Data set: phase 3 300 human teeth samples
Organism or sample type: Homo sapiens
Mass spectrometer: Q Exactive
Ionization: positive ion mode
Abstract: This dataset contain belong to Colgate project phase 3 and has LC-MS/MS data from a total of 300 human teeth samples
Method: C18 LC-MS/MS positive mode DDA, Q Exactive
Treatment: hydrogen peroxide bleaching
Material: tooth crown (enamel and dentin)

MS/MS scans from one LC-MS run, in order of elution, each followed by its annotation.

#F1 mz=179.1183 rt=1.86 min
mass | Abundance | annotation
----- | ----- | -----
179.1183 | 100 | precursor
162.0916 | 4 | C10H12NO+
161.1073 | 3 | C10H13N2+
161.0707 | 6 | 
160.0758 | 5 | 
151.0867 | 4 | C8H11N2O+
123.0554 | 7 | C6H7N2O+
121.0652 | 10 | C8H9O+
105.0337 | 9 | C7H5O+
94.0652 | 5 | C6H8N+
-> Ion formula C10H15N2O+; adduct and structure open.

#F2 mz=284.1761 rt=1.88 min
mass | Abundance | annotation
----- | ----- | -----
258.1686 | 24 | 
257.1651 | 71 | C16H21N2O+
189.1145 | 24 | C12H15NO+•
188.1075 | 42 | C12H14NO+
131.0818 | 10 | 
110.0796 | 11 | 
109.0763 | 100 | C6H9N2+
86.0967 | 15 | C5H12N+
86.0602 | 4 | C4H8NO+
70.0655 | 24 | C4H8N+
-> Ion formula C17H22N3O+; adduct and structure open.

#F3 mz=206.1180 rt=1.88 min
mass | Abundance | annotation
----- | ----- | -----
206.1174 | 25 | precursor
188.1078 | 11 | C12H14NO+
179.1190 | 6 | 
161.1161 | 6 | 
160.1123 | 97 | C11H14N+
132.0812 | 11 | C9H10N+
119.0494 | 22 | C8H7O+
91.0543 | 11 | C7H7+
70.0655 | 100 | C4H8N+
68.0499 | 8 | C4H6N+
-> C12H16NO2+; most likely C12H15NO2 as [M+H]+. No structure assigned.
Possible structures for C12H15NO2 [M+H]+ (probability): (3-methylphenyl) pyrrolidine-2-carboxylate, Cc1cccc(OC(=O)C2CCCN2)c1, p=0.05 | O=C(C1CCCN1)C(O)c1ccccc1 (in silico), p=0.05 | something else, p=0.90

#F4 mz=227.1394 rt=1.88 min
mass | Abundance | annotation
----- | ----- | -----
227.1390 | 93 | precursor
209.1283 | 25 | C11H17N2O2+
181.1338 | 90 | C10H17N2O+
123.0806 | 23 | C8H11O+
113.0712 | 59 | C5H9N2O+
86.0966 | 100 | C5H12N+
86.0602 | 53 | C4H8NO+
72.0812 | 30 | C4H10N+
70.0655 | 45 | C4H8N+
68.0499 | 29 | C4H6N+
-> C11H19N2O3+; most likely C11H18N2O3 as [M+H]+. No structure assigned. Class: Carboxylic acids and derivatives.

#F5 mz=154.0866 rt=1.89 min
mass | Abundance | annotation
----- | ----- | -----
154.0868 | 48 | precursor
136.0760 | 69 | C8H10NO+
126.0918 | 18 | C7H12NO+
111.0808 | 24 | C7H11O+
108.0809 | 27 | C7H10N+
97.0762 | 16 | 
97.0649 | 17 | C6H9O+
96.0809 | 26 | C6H10N+
93.0701 | 34 | C7H9+
84.0811 | 100 | C5H10N+
-> Ion formula C8H12NO2+; adduct and structure open.

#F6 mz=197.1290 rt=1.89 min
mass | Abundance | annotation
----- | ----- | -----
197.1291 | 100 | precursor
180.1022 | 39 | C10H14NO2+
179.1184 | 22 | C10H15N2O+
152.1074 | 20 | C9H14NO+
139.0866 | 26 | C7H11N2O+
115.0867 | 21 | C5H11N2O+
98.0602 | 23 | C5H8NO+
86.0969 | 23 | C5H12N+
70.0655 | 31 | C4H8N+
59.0497 | 21 | C3H7O+
-> Tentative composition C10H17N2O2+.

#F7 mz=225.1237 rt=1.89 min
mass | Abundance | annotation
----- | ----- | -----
225.1242 | 81 | precursor
207.1133 | 100 | C11H15N2O2+
197.1289 | 12 | C10H17N2O2+
179.1183 | 59 | C10H15N2O+
165.1025 | 18 | C9H13N2O+
112.0393 | 15 | C5H6NO2+
86.0966 | 70 | C5H12N+
84.0811 | 21 | C5H10N+
84.0446 | 31 | C4H6NO+
70.0655 | 27 | C4H8N+
-> Ion formula C11H17N2O3+; adduct and structure open.

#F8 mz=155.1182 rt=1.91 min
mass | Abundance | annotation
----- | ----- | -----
155.1180 | 13 | precursor
138.0916 | 9 | C8H12NO+
136.0761 | 7 | 
128.1073 | 19 | C7H14NO+
125.0601 | 4 | 
110.0967 | 5 | C7H12N+
97.0651 | 4 | C6H9O+
95.0858 | 8 | C7H11+
84.0810 | 8 | C5H10N+
58.0657 | 100 | C3H8N+
-> Ion formula C8H15N2O+; adduct and structure open.
